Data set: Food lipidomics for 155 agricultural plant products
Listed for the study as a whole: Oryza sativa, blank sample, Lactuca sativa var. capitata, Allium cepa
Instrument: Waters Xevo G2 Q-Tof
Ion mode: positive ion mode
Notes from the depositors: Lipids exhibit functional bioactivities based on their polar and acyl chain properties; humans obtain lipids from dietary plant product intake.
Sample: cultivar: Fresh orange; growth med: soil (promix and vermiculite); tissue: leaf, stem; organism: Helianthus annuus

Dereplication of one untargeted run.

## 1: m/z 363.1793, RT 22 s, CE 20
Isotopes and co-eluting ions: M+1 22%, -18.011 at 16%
strong (>30%): 105.071 [C8H9+] 128.063 129.071 [C10H9+] 131.086 [C10H11+] 141.070 [C11H9+] 143.087 [C11H11+] 145.103 155.086 [C12H11+] 156.098 157.105 166.078 171.082 [C12H11O+] 181.106 [C7H17O5+] 199.113 [C14H15O+]
Result: C20H27O6+; most likely C20H26O6 as [M+H]+. No structure assigned. Estimated probability 0.91.

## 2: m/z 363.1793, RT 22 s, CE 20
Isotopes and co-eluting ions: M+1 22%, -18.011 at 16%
strong (>30%): 105.071 [C8H9+] 131.087 [C10H11+] 141.070 [C11H9+] 143.087 [C11H11+] 155.088 156.094 157.066 [C11H9O+] 157.105 165.070 [C13H9+] 166.079 169.104 171.118 [C13H15+] 181.106 [C7H17O5+] 199.111 [C14H15O+]
Result: C20H27O6+; most likely C20H26O6 as [M+H]+. No structure assigned. Estimated probability 0.91.

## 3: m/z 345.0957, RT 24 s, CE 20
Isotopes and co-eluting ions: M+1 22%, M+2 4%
strong (>30%): 182.994 315.051 [C16H11O7+ (loss of C2H6)] 345.098 [C18H17O7+ (precursor)]
medium (5-30%): 133.066 [C9H9O+] 135.044 [C8H7O2+] 154.997 284.070 287.054 [C15H11O6+ (loss of C3H6O)] 297.042 312.062 316.050 316.063 317.065 330.071
Result: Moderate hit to Nevadensin, COc1ccc(-c2cc(=O)c3c(O)c(OC)c(O)c(OC)c3o2)cc1; C18H16O7 as [M+H]+. The formula is firmer than the structure. Belongs to Phenylpropanoids and polyketides > Flavonoids.

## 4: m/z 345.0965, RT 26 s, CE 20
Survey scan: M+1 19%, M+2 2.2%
strong (>30%): 312.065 315.052 [C16H11O7+ (loss of C2H6)] 345.098 [C18H17O7+ (precursor)]
medium (5-30%): 133.065 [C9H9O+] 135.043 [C8H7O2+] 154.999 182.992 287.058 [C15H11O6+ (loss of C3H6O)] 316.053 330.075
weak (<5%): 197.007 228.074 300.016 331.080
Result: Level 2: Nevadensin | C18H16O7 | [M+H]+ | COc1ccc(-c2cc(=O)c3c(O)c(OC)c(O)c(OC)c3o2)cc1. (Flavonoids)

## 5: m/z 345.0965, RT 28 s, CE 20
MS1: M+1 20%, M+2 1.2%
strong (>30%): 315.050 [C16H11O7+ (loss of C2H6)]
medium (5-30%): 135.049 154.997 182.994 287.056 [C15H11O6+ (loss of C3H6O)] 297.034 312.065 316.045 316.055 330.073 345.094 [C18H17O7+ (precursor)]
weak (<5%): 114.022 133.067 196.995
Result: Tentative: Nevadensin (C18H16O7, [M+H]+), COc1ccc(-c2cc(=O)c3c(O)c(OC)c(O)c(OC)c3o2)cc1, or a close isomer. Belongs to Flavonoids.

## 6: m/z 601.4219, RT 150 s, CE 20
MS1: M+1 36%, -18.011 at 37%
strong (>30%): 107.085 [C8H11+] 119.088 121.103 133.102 [C10H13+] 145.101 [C11H13+] 157.102 [C12H13+] 159.116 [C12H15+] 167.107 [C10H15O2+] 173.133 [C13H17+] 197.135 209.133 [C16H17+] 221.145 233.154 [C15H21O2+] 269.189 [C19H25O+]
Result: The ion is C40H57O4+. Likely class: Prenol lipids. Estimated probability 1.00.

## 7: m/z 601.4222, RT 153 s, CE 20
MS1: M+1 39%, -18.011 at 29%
strong (>30%): 107.087 [C8H11+] 119.086 [C9H11+] 121.103 [C9H13+] 133.102 [C10H13+] 145.102 [C11H13+] 157.100 [C12H13+] 159.115 167.105 [C10H15O2+] 169.101 [C13H13+] 171.116 [C13H15+] 173.132 [C13H17+] 185.132 [C14H17+] 197.136 233.155 [C15H21O2+]
Result: The ion is C40H57O4+. Likely class: Prenol lipids. Estimated probability 1.00.

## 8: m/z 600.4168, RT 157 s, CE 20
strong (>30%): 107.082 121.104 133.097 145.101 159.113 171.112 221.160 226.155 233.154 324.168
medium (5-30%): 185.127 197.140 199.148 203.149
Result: Unknown.

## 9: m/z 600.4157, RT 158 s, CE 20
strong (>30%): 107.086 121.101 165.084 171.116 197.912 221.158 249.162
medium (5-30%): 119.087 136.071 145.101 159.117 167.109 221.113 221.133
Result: Unknown.

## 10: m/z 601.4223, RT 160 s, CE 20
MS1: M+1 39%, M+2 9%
strong (>30%): 119.088 145.101 [C11H13+] 159.117 [C12H15+] 165.092 [C10H13O2+] 221.154 [C14H21O2+] 601.419 [C40H57O4+ (precursor)]
medium (5-30%): 105.070 [C8H9+] 107.085 [C8H11+] 133.103 [C10H13+] 147.076 157.105 171.115 203.143 [C14H19O+] 209.127
Result: The ion is C40H57O4+. Likely class: Prenol lipids. Estimated probability 1.00.

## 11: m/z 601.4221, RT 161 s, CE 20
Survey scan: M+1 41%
strong (>30%): 119.087 [C9H11+] 121.102 [C9H13+] 133.101 [C10H13+] 145.102 [C11H13+] 157.101 [C12H13+] 159.118 [C12H15+] 165.091 [C10H13O2+] 221.153 [C14H21O2+]
medium (5-30%): 105.071 [C8H9+] 107.086 [C8H11+] 147.116 [C11H15+] 171.116 [C13H15+] 203.144 [C14H19O+] 601.422 [C40H57O4+ (precursor)]
Result: The ion is C40H57O4+. Likely class: Prenol lipids. Estimated probability 1.00.

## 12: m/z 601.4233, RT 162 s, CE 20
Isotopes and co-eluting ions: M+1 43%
strong (>30%): 119.086 [C9H11+] 145.101 [C11H13+] 159.117 [C12H15+] 165.092 [C10H13O2+] 171.117 [C13H15+] 197.133 [C15H17+] 221.154 [C14H21O2+] 601.421 [C40H57O4+ (precursor)]
medium (5-30%): 105.070 [C8H9+] 107.086 [C8H11+] 121.101 [C9H13+] 133.100 [C10H13+] 157.103 203.145 [C14H19O+]
Result: The ion is C40H57O4+. Likely class: Prenol lipids. Estimated probability 1.00.

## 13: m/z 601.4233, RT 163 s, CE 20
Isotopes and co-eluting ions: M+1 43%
strong (>30%): 107.088 145.102 [C11H13+] 157.102 [C12H13+] 159.117 [C12H15+] 165.092 [C10H13O2+] 221.153 [C14H21O2+]
medium (5-30%): 119.087 121.104 133.103 171.119 173.137 183.119 197.135 601.427 [C40H57O4+ (precursor)]
Result: The ion is C40H57O4+. Likely class: Prenol lipids. Estimated probability 0.99.

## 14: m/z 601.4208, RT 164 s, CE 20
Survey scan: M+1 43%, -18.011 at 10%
strong (>30%): 107.086 [C8H11+] 119.085 [C9H11+] 133.102 [C10H13+] 145.100 [C11H13+] 157.103 [C12H13+] 159.117 [C12H15+] 165.091 [C10H13O2+] 221.152 [C14H21O2+]
medium (5-30%): 121.100 [C9H13+] 131.086 [C10H11+] 143.087 171.118 [C13H15+] 183.117 [C14H15+] 601.415
Result: The ion is C40H57O4+. Likely class: Prenol lipids. Estimated probability 0.99.

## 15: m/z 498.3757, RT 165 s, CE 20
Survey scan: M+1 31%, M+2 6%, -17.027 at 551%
strong (>30%): 149.061 [C9H9O2+] 153.054 [C8H9O3+] 181.089
medium (5-30%): 111.122 121.062 121.105 147.038 150.060 179.073 199.085 199.104 265.253 [C18H33O+] 319.181 442.372
Result: The ion is C28H52NO6+. Likely class: Fatty Acyls. Estimated probability 0.98.

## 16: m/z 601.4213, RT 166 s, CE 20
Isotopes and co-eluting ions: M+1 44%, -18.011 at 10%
strong (>30%): 135.121 221.155 [C14H21O2+]
medium (5-30%): 105.070 [C8H9+] 119.086 [C9H11+] 121.100 [C9H13+] 137.094 145.101 [C11H13+] 157.104 159.120 165.090 [C10H13O2+] 171.118 [C13H15+] 197.132 [C15H17+] 203.142 [C14H19O+] 491.338
Result: The ion is C40H57O4+. Likely class: Prenol lipids. Estimated probability 1.00.

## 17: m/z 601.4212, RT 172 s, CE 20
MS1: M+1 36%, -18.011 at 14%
strong (>30%): 165.091 [C10H13O2+] 221.154 [C14H21O2+]
medium (5-30%): 119.086 [C9H11+] 133.103 145.103 147.081 [C10H11O+] 147.122 159.121 171.117 [C13H15+] 203.143 [C14H19O+] 222.156 287.198 521.359 [C34H49O4+ (loss of C6H8)] 601.420 [C40H57O4+ (precursor)]
Result: The ion is C40H57O4+. Likely class: Prenol lipids. Estimated probability 1.00.

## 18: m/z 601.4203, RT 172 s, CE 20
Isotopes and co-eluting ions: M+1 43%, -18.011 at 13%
strong (>30%): 165.092 [C10H13O2+] 221.154 [C14H21O2+]
medium (5-30%): 119.083 121.101 [C9H13+] 133.104 145.101 [C11H13+] 147.083 149.100 151.078 157.102 [C12H13+] 203.145 222.155 352.234 378.256
Result: The ion is C40H57O4+. Likely class: Prenol lipids. Estimated probability 1.00.

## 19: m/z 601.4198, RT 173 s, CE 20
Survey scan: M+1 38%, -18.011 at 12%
strong (>30%): 165.091 [C10H13O2+] 221.154 [C14H21O2+]
medium (5-30%): 121.065 [C8H9O+] 121.102 [C9H13+] 123.077 133.102 [C10H13+] 143.085 [C11H11+] 145.105 147.081 [C10H11O+] 159.115 171.116 [C13H15+] 183.121 203.141 [C14H19O+] 222.158
Result: The ion is C40H57O4+. Likely class: Prenol lipids. Estimated probability 1.00.

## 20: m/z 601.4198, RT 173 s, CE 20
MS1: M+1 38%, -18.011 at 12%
strong (>30%): 165.094 221.154 [C14H21O2+]
medium (5-30%): 119.086 [C9H11+] 121.107 143.086 [C11H11+] 145.101 [C11H13+] 147.083 151.074 [C9H11O2+] 157.101 [C12H13+] 159.117 [C12H15+] 203.144 [C14H19O+] 222.152 520.346 601.416
Result: The ion is C40H57O4+. Likely class: Prenol lipids. Estimated probability 1.00.

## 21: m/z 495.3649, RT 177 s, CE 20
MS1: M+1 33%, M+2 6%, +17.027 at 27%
strong (>30%): 121.065 [C8H9O+] 149.061 [C9H9O2+] 153.056 [C8H9O3+] 181.084
medium (5-30%): 107.046 109.097 131.046 148.053 154.058 163.077 167.079 199.092 199.102 219.208
Result: C29H51O6+; most likely C29H50O6 as [M+H]+. No structure assigned. Likely class: Fatty Acyls. Estimated probability 0.95.
Chance of each structure for C29H50O6 [M+H]+: CCCCCCCC(C)CCCCCCCC(O)CC(=O)OCCCc1cc(O)c(O)c(OC)c1: 0.43; none of these: 0.57

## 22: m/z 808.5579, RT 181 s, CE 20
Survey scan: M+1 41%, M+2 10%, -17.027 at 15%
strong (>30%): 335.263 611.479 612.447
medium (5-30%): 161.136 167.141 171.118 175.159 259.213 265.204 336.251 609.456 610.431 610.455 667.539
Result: No annotation.

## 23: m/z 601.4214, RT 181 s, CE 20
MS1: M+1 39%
strong (>30%): 107.086 [C8H11+] 119.087 121.103 133.103 [C10H13+] 145.101 [C11H13+] 157.102 [C12H13+] 159.117 [C12H15+] 183.111 185.131 [C14H17+] 187.147 [C14H19+] 195.119 [C15H15+] 221.152 [C14H21O2+] 221.161 601.426 [C40H57O4+ (precursor)]
Result: The ion is C40H57O4+. Likely class: Prenol lipids. Estimated probability 1.00.

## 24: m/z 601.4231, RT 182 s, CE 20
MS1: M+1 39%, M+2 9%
strong (>30%): 109.100 [C8H13+] 119.081 157.103 159.119 165.090 [C10H13O2+] 173.130 209.134 [C16H17+] 221.155 [C14H21O2+] 601.420 [C40H57O4+ (precursor)]
medium (5-30%): 105.073 125.098 133.103 169.099 199.147 [C15H19+]
Result: The ion is C40H57O4+. Likely class: Prenol lipids. Estimated probability 0.98.
Chance of each structure for C40H56O4 [M+H]+: violaxanthin, CC(C=CC=C(C)C=CC12OC1(C)CC(O)CC2(C)C)=CC=CC=C(C)C=CC=C(C)C=CC12OC1(C)CC(O)CC2(C)C: 0.30; Nostoxanthin, CC(C=CC=C(C)C=CC1=C(C)CC(O)C(O)C1(C)C)=CC=CC=C(C)C=CC=C(C)C=CC1=C(C)CC(O)C(O)C1(C)C: 0.12; 9'-cis-neoxanthin, CC(C=C=C1C(C)(C)CC(O)CC1(C)O)=CC=CC(C)=CC=CC=C(C)C=CC=C(C)C=CC12OC1(C)CC(O)CC2(C)C: 0.05; none of these: 0.53

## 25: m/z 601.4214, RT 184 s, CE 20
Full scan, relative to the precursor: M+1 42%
strong (>30%): 145.101 [C11H13+] 165.091 [C10H13O2+] 221.152 [C14H21O2+]
medium (5-30%): 107.087 [C8H11+] 133.099 147.118 [C11H15+] 159.116 [C12H15+] 171.118 [C13H15+] 183.120 197.132 [C15H17+] 203.143 [C14H19O+] 208.129 491.344 601.417
Result: The ion is C40H57O4+. Likely class: Prenol lipids. Estimated probability 1.00.

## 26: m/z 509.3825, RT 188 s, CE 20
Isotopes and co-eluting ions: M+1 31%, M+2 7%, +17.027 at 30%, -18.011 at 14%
strong (>30%): 149.060 [C9H9O2+] 153.056 [C8H9O3+] 181.087 [C10H13O3+]
medium (5-30%): 121.066 [C8H9O+] 121.089 150.063 182.092 199.092 199.102
weak (<5%): 121.103 135.086 163.064 181.041 198.106
Result: C30H53O6+; most likely C30H52O6 as [M+H]+. No structure assigned. Likely class: Fatty Acyls. Estimated probability 0.98.
Chance of each structure for C30H52O6 [M+H]+: CCCCCCCCCCCCCCCCCC(O)CC(=O)OCCCc1cc(O)c(O)c(OC)c1 (in silico): 0.12; CCCCCCCC(C)CCCCCCCCC(O)CC(=O)OCCCc1cc(O)c(O)c(OC)c1 (in silico): 0.05; none of these: 0.83

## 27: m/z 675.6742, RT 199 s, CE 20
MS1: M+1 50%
strong (>30%): 338.340 [C22H44NO+]
medium (5-30%): 111.116 [C8H15+] 128.096 303.304 [C22H39+] 321.315 [C22H41O+] 339.344
weak (<5%): 114.086 121.103 123.115 125.136 128.111 135.111 212.204 340.348
Result: The ion is C44H87N2O2+. Likely class: Fatty Acyls. Estimated probability 1.00.

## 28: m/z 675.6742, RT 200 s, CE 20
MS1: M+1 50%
strong (>30%): 338.341 [C22H44NO+]
medium (5-30%): 135.117 [C10H15+] 149.135 303.301 [C17H39N2O2+] 321.316 [C22H41O+] 322.317 339.344
weak (<5%): 109.105 111.117 [C8H15+] 121.106 123.118 125.097 128.107 340.344
Result: The ion is C44H87N2O2+. Likely class: Fatty Acyls. Estimated probability 0.99.

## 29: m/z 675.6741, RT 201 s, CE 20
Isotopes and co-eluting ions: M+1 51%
strong (>30%): 338.341 [C22H44NO+]
medium (5-30%): 254.236 303.300 [C17H39N2O2+] 321.317 [C22H41O+] 339.344
weak (<5%): 100.107 109.100 111.118 121.103 [C9H13+] 135.118 [C10H15+] 149.131 304.306 321.300 322.321
Result: The ion is C44H87N2O2+. Likely class: Fatty Acyls. Estimated probability 0.99.

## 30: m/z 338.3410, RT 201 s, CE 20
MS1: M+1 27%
strong (>30%): 100.076 [C5H10NO+] 107.086 [C8H11+] 109.103 [C8H13+] 111.081 [C7H11O+] 111.119 114.092 [C6H12NO+] 121.104 123.119 125.097 [C8H13O+] 128.108 [C7H14NO+] 135.117 [C10H15+] 149.130 163.148 [C12H19+] 321.330
Result: The ion is C22H44NO+. Estimated probability 0.94.
